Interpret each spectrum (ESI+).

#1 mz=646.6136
59.050 66 C3H7O+
82.065 68 C5H8N+
95.086 38
250.253 35
252.269 82 C17H34N+
262.253 421 C18H32N+
263.256 66
264.269 999 C18H34N+
265.272 155
280.264 43 C18H34NO+
282.279 118 C18H36NO+
628.603 38
-> Lipid: Cer 42:3;O2 (C42H79NO3, [M+H]+). Retention time: 425 s.

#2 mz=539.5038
55.055 197 C4H7+
57.070 739 C4H9+
67.055 287 C5H7+
69.070 430 C5H9+
71.086 652 C5H11+
81.070 597 C6H9+
83.086 555 C6H11+
85.101 417 C6H13+
93.070 175 C7H9+
95.086 649 C7H11+
97.101 526 C7H13+
99.044 221 C5H7O2+
107.086 180 C8H11+
109.101 377 C8H13+
111.117 175 C8H15+
121.101 360 C9H13+
123.117 226 C9H15+
135.117 424 C10H15+
149.133 291 C11H17+
247.242 495 C18H31+
257.248 415 C16H33O2+
265.253 999 C18H33O+
-> Composition C34H67O4+; not identified further. Estimated probability 1.00. Retention time: 363 s.

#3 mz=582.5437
57.070 406 C4H9+
67.055 256 C5H7+
69.070 594 C5H9+
71.086 355 C5H11+
81.070 641 C6H9+
83.086 649 C6H11+
95.086 556 C7H11+
97.101 800 C7H13+
107.086 279 C8H11+
109.101 393 C8H13+
111.117 401 C8H15+
121.101 566 C9H13+
123.117 360 C9H15+
135.117 712 C10H15+
149.133 475 C11H17+
163.148 440 C12H19+
219.211 517 C16H27+
237.222 528 C16H29O+
247.242 673 C18H31+
265.252 874 C18H33O+
283.263 676 C18H35O2+
311.294 999 C20H39O2+
-> Composition C36H72NO4+; not identified further. Estimated probability 0.99. Retention time: 445 s.

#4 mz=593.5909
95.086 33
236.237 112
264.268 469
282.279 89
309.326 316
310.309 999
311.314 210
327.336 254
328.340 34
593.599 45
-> No confident match or formula. Retention time: 439 s.

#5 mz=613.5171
57.070 44 C4H9+
59.050 43 C3H7O+
64.978 34
69.070 27 C5H9+
73.029 44 C3H5O2+
81.070 39 C6H9+
87.044 205 C4H7O2+
89.060 63
90.977 40
95.086 37 C7H11+
133.086 45
303.229 59 C18H32NaO2+
307.263 152 C20H35O2+
333.276 99 C20H38NaO2+
613.517 999 C38H70NaO4+ (precursor)
-> Composition C38H70NaO4+; not identified further. This ion alone may not settle the call. Estimated probability 0.96. Retention time: 446 s.

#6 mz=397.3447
57.070 67 C4H9+
69.070 26 C5H9+
71.086 31 C5H11+
79.054 18 C6H7+
81.070 237 C6H9+
83.086 26 C6H11+
85.101 25 C6H13+
95.086 98 C7H11+
97.102 19 C7H13+
107.049 23 C7H7O+
109.101 20 C8H13+
114.032 20
121.102 22 C9H13+
123.117 23 C9H15+
135.117 37 C10H15+
144.138 31
163.148 23 C12H19+
182.915 18
274.835 19
337.176 18
350.698 18
397.347 999 C28H45O+ (precursor)
-> Composition C28H45O+; not identified further. Estimated probability 1.00. Retention time: 389 s.
Possible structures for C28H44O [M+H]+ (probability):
- 0.10 campesta-3,5-dien-7-one, CC(C)C(C)CCC(C)C1CCC2C3C(=O)C=C4C=CCCC4(C)C3CCC12C
- 0.90 other

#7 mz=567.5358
55.055 261 C4H7+
57.070 900 C4H9+
67.055 379 C5H7+
69.070 543 C5H9+
71.086 762 C5H11+
81.070 999 C6H9+
83.086 652 C6H11+
85.101 530 C6H13+
90.977 561
93.070 297 C7H9+
95.086 876 C7H11+
97.101 539 C7H13+
109.101 460 C8H13+
121.101 347 C9H13+
135.117 592 C10H15+
149.133 279 C11H17+
158.964 490
226.951 810
247.243 552 C18H31+
265.253 877 C18H33O+
282.279 286
285.279 297 C18H37O2+
-> Composition C36H71O4+; not identified further. Estimated probability 0.95. Retention time: 457 s.

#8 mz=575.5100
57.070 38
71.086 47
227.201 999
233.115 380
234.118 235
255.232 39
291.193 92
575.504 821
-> Unassigned. Retention time: 397 s.

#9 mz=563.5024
55.055 366 C4H7+
57.070 449 C4H9+
67.055 301 C5H7+
69.070 999 C5H9+
71.086 358 C5H11+
81.070 720 C6H9+
83.086 950 C6H11+
90.977 364
95.086 637 C7H11+
97.101 974 C7H13+
107.086 321 C8H11+
109.101 509 C8H13+
111.117 593 C8H15+
119.086 290 C9H11+
121.101 440 C9H13+
133.101 299 C10H13+
135.117 295 C10H15+
147.117 301 C11H15+
161.133 270 C12H17+
165.128 248 C11H17O+
245.226 758 C18H29+
263.237 825 C18H31O+
-> Composition C36H67O4+; not identified further. Estimated probability 0.97. Retention time: 436 s.

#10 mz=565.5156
55.055 211 C4H7+
57.070 485 C4H9+
67.055 256 C5H7+
69.070 537 C5H9+
71.086 419 C5H11+
81.070 523 C6H9+
83.086 554 C6H11+
85.101 269 C6H13+
93.070 209 C7H9+
95.086 616 C7H11+
97.101 473 C7H13+
107.086 220 C8H11+
109.101 336 C8H13+
111.117 189 C8H15+
121.101 463 C9H13+
135.117 395 C10H15+
149.133 327 C11H17+
163.148 203 C12H19+
247.242 510 C18H31+
265.253 999 C18H33O+
266.256 185
282.278 202
-> Composition C36H69O4+; not identified further. Estimated probability 0.98. Retention time: 361 s.

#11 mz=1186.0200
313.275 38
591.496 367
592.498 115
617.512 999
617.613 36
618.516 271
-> No confident match or formula. Retention time: 399 s.

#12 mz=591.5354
57.070 386 C4H9+
67.055 236 C5H7+
69.070 659 C5H9+
71.086 339 C5H11+
81.070 633 C6H9+
83.086 610 C6H11+
93.070 231 C7H9+
95.086 570 C7H11+
97.101 611 C7H13+
107.086 305 C8H11+
109.101 404 C8H13+
111.081 212 C7H11O+
111.117 318 C8H15+
121.101 619 C9H13+
123.117 209 C9H15+
135.117 743 C10H15+
149.133 549 C11H17+
163.148 329 C12H19+
247.242 999 C18H31+
248.246 216
265.252 922 C18H33O+
311.294 863
-> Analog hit: DG 34:1 | [M+H-H2O]+ | delta +14.0157 | +CH2. Ion formula C38H71O4+. The link is tentative. Retention time: 450 s.

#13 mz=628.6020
57.034 111 C3H5O+
59.050 261 C3H7O+
81.031 66
82.065 78 C5H8N+
83.086 37
117.091 59 C6H13O2+
250.253 58 C17H32N+
252.268 99 C17H34N+
262.253 589 C18H32N+
263.256 90
264.268 999 C18H34N+
265.272 202
280.264 84 C18H34NO+
282.279 139 C18H36NO+
309.277 90 C20H37O2+
409.267 36
628.604 41 C42H78NO2+ (precursor)
-> [M+H-H2O]+ of Cer 42:3;O2, C42H79NO3 (rule-based lipid annotation). Retention time: 429 s.

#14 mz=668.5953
57.034 24 C3H5O+
59.050 186 C3H7O+
59.061 54
60.045 24 C2H6NO+
69.070 9 C5H9+
71.086 18 C5H11+
74.981 12
81.070 16 C6H9+
87.044 12 C4H7O2+
99.081 16 C6H11O+
101.071 26
115.075 21 C6H11O2+
116.117 10
117.091 26 C6H13O2+
142.087 14 C7H12NO2+
171.102 13 C9H15O3+
199.218 11
230.118 11
264.269 19 C18H34N+
309.277 15 C18H38NaO2+
650.574 18
668.596 999 C42H79NNaO3+ (precursor)
-> [M+Na]+ of Cer 42:3;O2, C42H79NO3. This ion alone may not settle the call. Estimated probability 0.92. Retention time: 425 s.

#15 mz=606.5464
57.070 327 C4H9+
67.055 402 C5H7+
69.070 709 C5H9+
81.070 875 C6H9+
83.086 732 C6H11+
95.086 934 C7H11+
97.101 650 C7H13+
107.086 382 C8H11+
109.101 635 C8H13+
111.117 312 C8H15+
121.101 565 C9H13+
123.117 424 C9H15+
133.101 337 C10H13+
135.117 540 C10H15+
149.133 477 C11H17+
161.133 285 C12H17+
163.148 353 C12H19+
245.226 999 C18H29+
247.242 547 C18H31+
263.237 879 C18H31O+
265.252 564 C18H33O+
311.294 832 C20H39O2+
-> C38H72NO4+; most likely C38H68O4 as [M+NH4]+. No structure assigned. Estimated probability 0.98. Retention time: 381 s.

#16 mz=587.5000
57.070 77 C4H9+
71.086 105 C5H11+
81.070 84 C6H9+
85.101 39
95.086 101 C7H11+
109.101 34
111.081 137 C7H11O+
149.060 272 C9H9O2+
151.112 35
283.263 999 C18H35O2+
305.245 128 C18H34NaO2+
587.502 917 C36H68NaO4+ (precursor)
-> Best ion formula, uncertain: C36H68NaO4+. Estimated probability 0.62. Retention time: 361 s.

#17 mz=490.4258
57.070 42 C4H9+
69.070 34 C5H9+
71.086 52 C5H11+
83.086 83 C6H11+
90.977 51
97.101 37 C7H13+
135.081 33 C9H11O+
138.068 32
165.091 193 C10H13O2+
207.102 999 C12H15O3+
208.105 142
226.954 33
227.201 31
228.204 34
473.399 115
-> Level 3: C31H52O3 | [M+NH4]+ | alpha-TOCHOPHERYL ACETATE or isomer | c1(C)c(C)c(OC(C)=O)c(C)c2c1OC(C)(CCCC(C)CCCC(C)CCCC(C)C)CC2 Chain isomers are possible. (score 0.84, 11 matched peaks). Retention time: 413 s.

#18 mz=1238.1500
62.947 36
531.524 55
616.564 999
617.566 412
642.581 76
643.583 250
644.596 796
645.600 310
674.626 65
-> Unknown. Retention time: 427 s.

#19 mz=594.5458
57.070 236 C4H9+
69.070 373 C5H9+
71.086 206 C5H11+
81.070 399 C6H9+
83.086 376 C6H11+
93.070 154 C7H9+
95.086 388 C7H11+
97.101 389 C7H13+
107.086 172 C8H11+
109.101 283 C8H13+
111.117 258 C8H15+
121.101 382 C9H13+
123.117 168 C9H15+
135.117 407 C10H15+
149.133 369 C11H17+
163.148 220 C12H19+
177.164 147 C13H21+
247.242 859 C18H31+
265.253 919 C18H33O+
266.256 159
297.278 999 C19H37O2+
298.282 176
-> C37H72NO4+; most likely C37H68O4 as [M+NH4]+. No structure assigned. Estimated probability 0.99. Retention time: 405 s.
Possible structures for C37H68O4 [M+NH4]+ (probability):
- 0.09 methyl (Z,12R)-12-[(Z)-octadec-9-enoyl]oxyoctadec-9-enoate, CCCCCCCCC=CCCCCCCCC(=O)OC(CC=CCCCCCCCC(=O)OC)CCCCCC
- 0.03 [(Z)-octadec-9-enoyl]oxymethyl (Z)-octadec-9-enoate, CCCCCCCCC=CCCCCCCCC(=O)OCOC(=O)CCCCCCCC=CCCCCCCCC
- 0.88 other

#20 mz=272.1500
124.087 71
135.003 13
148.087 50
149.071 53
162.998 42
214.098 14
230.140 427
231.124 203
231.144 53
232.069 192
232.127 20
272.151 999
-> Unknown. Retention time: 397 s.

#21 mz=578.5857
59.050 32
69.070 72 C5H9+
83.086 34
87.044 108 C4H7O2+
95.086 32
97.101 72 C7H13+
266.284 999 C18H36N+
267.287 164
284.294 100 C18H38NO+
312.326 255 C20H42NO+
313.329 71
560.576 158 C38H74NO+ (loss of H2O)
-> Composition C38H76NO2+; not identified further. Estimated probability 1.00. Retention time: 457 s.

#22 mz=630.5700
57.071 185 C4H9+
59.050 64 C3H7O+
67.055 55 C5H7+
69.070 81 C5H9+
71.086 168 C5H11+
81.070 138 C6H9+
83.086 212 C6H11+
85.101 155 C6H13+
90.977 159
95.086 231 C7H11+
97.102 80 C7H13+
109.101 74 C8H13+
135.116 52 C10H15+
264.269 506 C18H34N+
265.273 56
313.273 999 C19H37O3+
314.276 153
319.188 731
339.290 719 C21H39O3+
340.293 75
577.518 260 C37H69O4+ (loss of 2 H2O + NH3)
578.517 57 C36H68NO4+ (loss of CH8O2)
-> Composition C37H76NO6+; not identified further. Class: Glycerolipids. Estimated probability 0.95. Retention time: 410 s.

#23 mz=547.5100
55.055 227 C4H7+
57.070 338 C4H9+
59.050 122 C3H7O+
67.055 519 C5H7+
69.070 465 C5H9+
71.086 154 C5H11+
81.070 999 C6H9+
83.086 595 C6H11+
93.070 272 C7H9+
95.086 951 C7H11+
97.101 591 C7H13+
107.086 205 C8H11+
109.101 609 C8H13+
111.117 196 C8H15+
121.101 523 C9H13+
123.117 227 C9H15+
135.117 385 C10H15+
137.133 124 C10H17+
149.133 159 C11H17+
265.252 245 C18H33O+
529.499 636 C36H65O2+ (loss of H2O)
530.502 219
-> Best ion formula, uncertain: C36H67O3+. This ion alone may not settle the call. Estimated probability 0.76. Retention time: 364 s.

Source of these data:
Source: Homo sapiens
MS platform: Q Exactive
Study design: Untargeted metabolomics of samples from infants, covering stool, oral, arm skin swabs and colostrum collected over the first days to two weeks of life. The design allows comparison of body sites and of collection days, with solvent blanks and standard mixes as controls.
Sample: extract: ethanol-water (9:1); material: feces; method: C18 reverse phase, positive ESI, Q Exactive; time: day 14
Keywords: SEED, untargeted metabolomics, fecal
Accession: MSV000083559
